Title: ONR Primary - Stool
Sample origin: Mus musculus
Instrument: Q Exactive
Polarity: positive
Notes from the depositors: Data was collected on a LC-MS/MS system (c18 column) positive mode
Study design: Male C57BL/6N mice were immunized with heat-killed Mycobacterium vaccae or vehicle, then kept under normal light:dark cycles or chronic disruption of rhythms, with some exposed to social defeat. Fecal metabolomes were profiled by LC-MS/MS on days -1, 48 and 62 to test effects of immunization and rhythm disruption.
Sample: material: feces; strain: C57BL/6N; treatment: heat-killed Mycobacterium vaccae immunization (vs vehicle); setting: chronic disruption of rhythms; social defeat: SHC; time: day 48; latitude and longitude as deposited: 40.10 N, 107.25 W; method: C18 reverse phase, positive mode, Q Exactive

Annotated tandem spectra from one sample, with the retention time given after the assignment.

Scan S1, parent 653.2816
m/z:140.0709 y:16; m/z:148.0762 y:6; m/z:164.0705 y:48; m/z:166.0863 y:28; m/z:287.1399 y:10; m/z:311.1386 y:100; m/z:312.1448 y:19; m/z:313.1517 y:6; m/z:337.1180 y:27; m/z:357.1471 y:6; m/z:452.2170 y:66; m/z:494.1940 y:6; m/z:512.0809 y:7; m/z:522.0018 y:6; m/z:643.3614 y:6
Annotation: Main product ions: 494.1940 C29H27F3NO3+, 166.0863 C9H12NO2+, 164.0705 C9H10NO2+. Formula only (level 4): C36H39F3N2O6, [M+H]+. Elutes at 2.87 min.

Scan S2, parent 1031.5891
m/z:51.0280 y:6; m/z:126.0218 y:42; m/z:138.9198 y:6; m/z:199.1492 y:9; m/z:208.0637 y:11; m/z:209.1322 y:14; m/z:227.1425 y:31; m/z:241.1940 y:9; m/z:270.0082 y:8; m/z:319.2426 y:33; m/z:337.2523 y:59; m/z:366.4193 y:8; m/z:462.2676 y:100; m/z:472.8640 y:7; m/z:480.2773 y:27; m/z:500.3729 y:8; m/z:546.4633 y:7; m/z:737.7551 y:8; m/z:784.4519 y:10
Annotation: Main product ions: 500.3729 C31H50NO4+, 270.0082 C6H8NO11+, 241.1940 C18H25+, 227.1425 C16H19O+, 208.0637 C7H14NO4S+, 126.0218 C2H8NO3S+. The ion is C52H91N2O14S2+. Confidence 1.00. Elutes at 3.58 min.

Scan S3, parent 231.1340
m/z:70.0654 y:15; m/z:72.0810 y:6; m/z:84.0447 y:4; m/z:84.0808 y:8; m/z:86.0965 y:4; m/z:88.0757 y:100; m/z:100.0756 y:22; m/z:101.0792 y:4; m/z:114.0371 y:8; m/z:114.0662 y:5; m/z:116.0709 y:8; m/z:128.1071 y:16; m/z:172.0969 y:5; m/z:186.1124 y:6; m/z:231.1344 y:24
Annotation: Assigned ions: 128.1071 C7H14NO+, 116.0709 C5H10NO2+, 100.0756 C5H10NO+, 88.0757 C4H10NO+, 84.0808 C5H10N+, 70.0654 C4H8N+. Ion C10H19N2O4+, likely [M+H]+ of C10H18N2O4; structure open. Class: Carboxylic acids and derivatives. Confidence 0.95. Elutes at 0.42 min.

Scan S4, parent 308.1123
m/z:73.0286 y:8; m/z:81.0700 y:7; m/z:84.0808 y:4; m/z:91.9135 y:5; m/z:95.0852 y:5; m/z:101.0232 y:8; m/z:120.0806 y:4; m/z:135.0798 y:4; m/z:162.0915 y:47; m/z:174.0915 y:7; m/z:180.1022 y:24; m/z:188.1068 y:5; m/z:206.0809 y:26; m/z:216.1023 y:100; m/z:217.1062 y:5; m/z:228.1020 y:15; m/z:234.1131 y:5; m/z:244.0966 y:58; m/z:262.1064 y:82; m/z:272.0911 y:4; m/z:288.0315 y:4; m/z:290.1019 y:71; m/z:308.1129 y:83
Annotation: Peaks explained: 290.1019 C15H16NO5+, 262.1064 C14H16NO4+, 244.0966 C14H14NO3+, 216.1023 C13H14NO2+, 206.0809 C11H12NO3+, 162.0915 C10H12NO+. Ion C15H18NO6+, likely [M+H]+ of C15H17NO6; structure open. Confidence 0.85. Elutes at 3.63 min.

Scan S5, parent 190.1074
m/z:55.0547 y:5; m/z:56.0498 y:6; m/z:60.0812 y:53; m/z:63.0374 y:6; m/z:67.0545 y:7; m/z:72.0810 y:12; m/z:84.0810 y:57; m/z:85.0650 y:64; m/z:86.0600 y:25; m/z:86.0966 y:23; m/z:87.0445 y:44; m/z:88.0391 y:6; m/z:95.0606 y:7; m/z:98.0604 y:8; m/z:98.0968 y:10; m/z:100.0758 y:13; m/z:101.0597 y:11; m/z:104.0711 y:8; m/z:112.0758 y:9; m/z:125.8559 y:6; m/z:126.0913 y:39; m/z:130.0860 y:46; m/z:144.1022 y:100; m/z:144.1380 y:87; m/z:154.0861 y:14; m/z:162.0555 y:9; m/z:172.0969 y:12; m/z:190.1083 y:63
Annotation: The ion is C8H16NO4+. Class: Carboxylic acids and derivatives. Confidence 1.00. Elutes at 0.44 min.

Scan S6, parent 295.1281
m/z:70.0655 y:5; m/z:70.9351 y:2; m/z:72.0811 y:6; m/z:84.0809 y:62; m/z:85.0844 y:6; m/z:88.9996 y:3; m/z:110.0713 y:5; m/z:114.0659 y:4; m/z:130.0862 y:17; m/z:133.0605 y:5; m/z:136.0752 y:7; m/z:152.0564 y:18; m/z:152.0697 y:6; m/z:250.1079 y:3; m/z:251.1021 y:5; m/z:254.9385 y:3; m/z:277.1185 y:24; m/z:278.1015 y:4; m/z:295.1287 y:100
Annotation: The ion is C14H19N2O5+. Another ion of the same compound would help confirm this. Confidence 0.92. Elutes at 0.46 min.

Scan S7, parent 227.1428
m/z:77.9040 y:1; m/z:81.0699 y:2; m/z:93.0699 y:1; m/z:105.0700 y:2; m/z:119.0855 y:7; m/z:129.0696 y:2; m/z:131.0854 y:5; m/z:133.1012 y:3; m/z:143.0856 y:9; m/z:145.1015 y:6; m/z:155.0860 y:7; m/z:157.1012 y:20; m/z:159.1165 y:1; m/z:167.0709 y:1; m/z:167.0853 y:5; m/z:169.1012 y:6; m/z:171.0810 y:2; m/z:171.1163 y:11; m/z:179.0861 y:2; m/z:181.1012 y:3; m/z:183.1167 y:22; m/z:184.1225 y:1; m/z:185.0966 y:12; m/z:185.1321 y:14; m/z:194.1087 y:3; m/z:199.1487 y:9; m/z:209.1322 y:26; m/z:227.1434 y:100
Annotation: Fragment formulas: 209.1322 C16H17+, 183.1167 C14H15+, 157.1012 C12H13+. The ion is C16H19O+. Confidence 1.00. Elutes at 3.54 min.

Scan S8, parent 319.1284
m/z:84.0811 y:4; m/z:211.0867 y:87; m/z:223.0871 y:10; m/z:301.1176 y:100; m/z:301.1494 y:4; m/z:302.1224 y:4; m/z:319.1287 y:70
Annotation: Ion C16H19N2O5+, likely [M+H]+ of C16H18N2O5; structure open. Confidence 0.79. Elutes at 0.63 min.
Candidates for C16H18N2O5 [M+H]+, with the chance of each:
1-(9H-pyrido[3,4-b]indol-1-yl)pentane-1,2,3,4,5-pentol, OCC(O)C(O)C(O)C(O)c1nccc2c1[nH]c1ccccc12 (in silico), p=11%
OCc1cc2c([nH]c3ccccc32)c(C(O)C(O)C(O)CO)n1, p=6%
1-(1H-perimidin-2-yl)pentane-1,2,3,4,5-pentol, OCC(O)C(O)C(O)C(O)C1=Nc2cccc3cccc(c23)N1, p=4%
something else, p=79%

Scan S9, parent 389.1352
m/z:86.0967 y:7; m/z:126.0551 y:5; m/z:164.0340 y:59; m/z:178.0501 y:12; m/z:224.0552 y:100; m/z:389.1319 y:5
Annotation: Ion C19H21N2O7+, likely [M+H]+ of C19H20N2O7; structure open. Class: Carboxylic acids and derivatives. Confidence 0.93. Elutes at 2.57 min.

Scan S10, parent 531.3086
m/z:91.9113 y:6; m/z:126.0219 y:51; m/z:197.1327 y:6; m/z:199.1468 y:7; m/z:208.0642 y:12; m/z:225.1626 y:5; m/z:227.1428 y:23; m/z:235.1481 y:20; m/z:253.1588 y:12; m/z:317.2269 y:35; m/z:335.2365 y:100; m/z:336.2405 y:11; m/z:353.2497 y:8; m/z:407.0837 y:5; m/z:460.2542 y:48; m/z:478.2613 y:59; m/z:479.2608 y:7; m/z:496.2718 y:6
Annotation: Ion C26H47N2O7S+, likely [M+NH4]+ of C26H43NO7S; structure open. Class: Steroids and steroid derivatives. Confidence 0.96. Elutes at 3.49 min.
Candidates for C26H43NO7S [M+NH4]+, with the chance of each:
7-oxo-taurodeoxycholate, CC(CCC(=O)NCCS(=O)(=O)O)C1CCC2C3C(=O)CC4CC(O)CCC4(C)C3CC(O)C12C, p=44%
something else, p=56%

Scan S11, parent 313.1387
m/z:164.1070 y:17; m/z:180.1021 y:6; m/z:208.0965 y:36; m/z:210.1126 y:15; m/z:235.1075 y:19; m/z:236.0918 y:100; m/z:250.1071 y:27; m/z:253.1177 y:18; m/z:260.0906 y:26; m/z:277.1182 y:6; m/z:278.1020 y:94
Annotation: The ion is C14H21N2O6+. Class: Carboxylic acids and derivatives. Confidence 0.99. Elutes at 2.35 min.

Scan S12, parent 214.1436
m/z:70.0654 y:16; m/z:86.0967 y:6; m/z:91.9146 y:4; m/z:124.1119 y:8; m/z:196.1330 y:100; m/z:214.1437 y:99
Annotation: Peaks explained: 196.1330 C11H18NO2+, 124.1119 C8H14N+, 86.0967 C5H12N+, 70.0654 C4H8N+. The ion is C11H20NO3+. Confidence 0.99. Elutes at 2.62 min.

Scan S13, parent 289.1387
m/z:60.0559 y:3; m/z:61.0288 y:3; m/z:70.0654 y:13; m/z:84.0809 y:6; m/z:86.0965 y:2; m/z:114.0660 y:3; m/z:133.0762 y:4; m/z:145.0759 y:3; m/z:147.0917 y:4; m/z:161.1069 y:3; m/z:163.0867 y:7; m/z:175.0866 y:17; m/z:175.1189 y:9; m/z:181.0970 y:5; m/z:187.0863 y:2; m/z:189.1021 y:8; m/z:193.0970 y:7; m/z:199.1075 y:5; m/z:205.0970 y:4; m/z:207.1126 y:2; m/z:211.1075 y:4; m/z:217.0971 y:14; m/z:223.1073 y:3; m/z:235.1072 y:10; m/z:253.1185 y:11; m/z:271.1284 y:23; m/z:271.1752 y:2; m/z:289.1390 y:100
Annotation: Ion C12H21N2O6+, likely [M+H]+ of C12H20N2O6; structure open. Confidence 0.99. Elutes at 0.35 min.
Candidates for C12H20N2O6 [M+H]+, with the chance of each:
4-[6-(2,3,4-trihydroxybutyl)pyrazin-2-yl]butane-1,2,3-triol, OCC(O)C(O)Cc1cncc(CC(O)C(O)CO)n1, p=9%
4-[5-(2,3,4-trihydroxybutyl)pyrazin-2-yl]butane-1,2,3-triol, OCC(O)C(O)Cc1cnc(CC(O)C(O)CO)cn1 (in silico), p=8%
1-[5-(3,4-dihydroxybutyl)pyrazin-2-yl]butane-1,2,3,4-tetrol, OCC(O)CCc1cnc(C(O)C(O)C(O)CO)cn1, p=4%
something else, p=79%

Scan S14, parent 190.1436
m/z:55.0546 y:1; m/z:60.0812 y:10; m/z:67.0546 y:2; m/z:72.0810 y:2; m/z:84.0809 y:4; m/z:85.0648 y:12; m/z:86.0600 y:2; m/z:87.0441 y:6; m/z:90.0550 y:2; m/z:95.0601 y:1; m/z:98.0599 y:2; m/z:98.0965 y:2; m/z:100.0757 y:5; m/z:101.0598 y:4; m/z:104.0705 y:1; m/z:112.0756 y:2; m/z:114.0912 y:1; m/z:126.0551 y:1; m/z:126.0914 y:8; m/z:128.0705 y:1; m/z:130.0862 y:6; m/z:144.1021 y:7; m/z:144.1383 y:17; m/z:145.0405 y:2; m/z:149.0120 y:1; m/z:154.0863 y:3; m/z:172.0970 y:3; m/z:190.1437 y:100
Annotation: The ion is C9H20NO3+. Confidence 0.99. Elutes at 0.33 min.

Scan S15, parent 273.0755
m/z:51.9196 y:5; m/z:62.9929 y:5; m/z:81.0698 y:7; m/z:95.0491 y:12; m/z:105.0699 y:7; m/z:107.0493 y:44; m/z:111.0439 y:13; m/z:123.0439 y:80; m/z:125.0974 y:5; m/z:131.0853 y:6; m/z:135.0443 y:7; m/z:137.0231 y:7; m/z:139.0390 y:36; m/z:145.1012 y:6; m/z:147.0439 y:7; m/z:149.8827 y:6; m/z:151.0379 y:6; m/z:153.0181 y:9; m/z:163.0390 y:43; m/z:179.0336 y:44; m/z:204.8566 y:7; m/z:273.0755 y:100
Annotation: Ion C15H13O5+, likely [M+H]+ of C15H12O5; structure open. Confidence 0.96. Elutes at 3.27 min.
Candidates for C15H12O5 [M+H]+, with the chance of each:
6-Hydroxydihydrodaidzein, O=C1c2cc(O)c(O)cc2OCC1c1ccc(O)cc1, p=22%
BIDD:ER0071, O=C1c2c(O)cc(O)cc2OCC1c1ccc(O)cc1, p=8%
7,8-dihydroxy-3-(4-hydroxyphenyl)-3,4-dihydrochromen-2-one, O=C1Oc2c(ccc(O)c2O)CC1c1ccc(O)cc1, p=5%
2-[(4-hydroxyphenyl)methyl]-1-benzofuran-3,6,7-triol, Oc1ccc(Cc2oc3c(O)c(O)ccc3c2O)cc1, p=4%
8-Hydroxydihydrodaidzein, O=C1c2ccc(O)c(O)c2OCC1c1ccc(O)cc1, p=3%
something else, p=58%

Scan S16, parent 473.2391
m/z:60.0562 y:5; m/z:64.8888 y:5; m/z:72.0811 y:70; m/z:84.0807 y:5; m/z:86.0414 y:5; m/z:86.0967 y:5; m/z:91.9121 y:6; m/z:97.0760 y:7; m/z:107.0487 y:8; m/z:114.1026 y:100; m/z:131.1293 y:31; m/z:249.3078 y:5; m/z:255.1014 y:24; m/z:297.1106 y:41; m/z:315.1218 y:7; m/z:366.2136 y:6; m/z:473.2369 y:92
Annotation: Ion C24H33N4O6+, likely [M+H]+ of C24H32N4O6; structure open. Confidence 0.92. Elutes at 3.07 min.

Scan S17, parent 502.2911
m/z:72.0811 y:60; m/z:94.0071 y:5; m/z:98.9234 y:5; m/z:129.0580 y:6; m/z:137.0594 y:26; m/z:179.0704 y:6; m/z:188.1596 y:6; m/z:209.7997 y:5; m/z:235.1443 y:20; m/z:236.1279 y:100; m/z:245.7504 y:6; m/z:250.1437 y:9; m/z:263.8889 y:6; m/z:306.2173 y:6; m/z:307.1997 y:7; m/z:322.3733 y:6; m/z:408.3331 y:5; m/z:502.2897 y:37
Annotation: Ion C27H40N3O6+, likely [M+H]+ of C27H39N3O6; structure open. Class: Phenols. Confidence 0.95. Elutes at 2.92 min.
Candidates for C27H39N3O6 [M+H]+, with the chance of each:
COc1cc(CCC(=O)NCCCCNCCCNC(=O)CCc2ccc(O)c(OC)c2)ccc1O (in silico), p=16%
COc1ccc(CCC(=O)NCCCCNCCCNC(=O)CCc2ccc(OC)c(O)c2)cc1O (in silico), p=3%
something else, p=81%

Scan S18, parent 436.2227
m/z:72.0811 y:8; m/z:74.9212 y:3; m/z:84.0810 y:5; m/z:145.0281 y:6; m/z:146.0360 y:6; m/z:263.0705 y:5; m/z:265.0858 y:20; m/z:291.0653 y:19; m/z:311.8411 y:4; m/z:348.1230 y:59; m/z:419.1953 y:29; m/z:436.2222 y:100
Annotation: Peaks explained: 419.1953 C25H27N2O4+, 348.1230 C21H18NO4+. Ion C25H30N3O4+, likely [M+H]+ of C25H29N3O4; structure open. Confidence 0.97. Elutes at 3.05 min.
Candidates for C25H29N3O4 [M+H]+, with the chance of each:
Cadabicine, O=C1C=Cc2ccc(O)c(c2)Oc2ccc(cc2)C=CC(=O)NCCCNCCCCN1, p=22%
O=C1C=Cc2ccc(cc2)Oc2cc(ccc2O)C=CC(=O)NCCCNCCCCN1 (in silico), p=6%
something else, p=72%

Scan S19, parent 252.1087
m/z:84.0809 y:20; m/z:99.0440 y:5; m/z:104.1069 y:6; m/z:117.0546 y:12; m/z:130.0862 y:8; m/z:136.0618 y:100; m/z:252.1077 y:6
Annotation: Level 3: C10H13N5O3 | [M+H]+ | Deoxyadenosine or isomer | Nc1ncnc2c1ncn2C1CC(O)C(CO)O1. Elutes at 0.37 min.
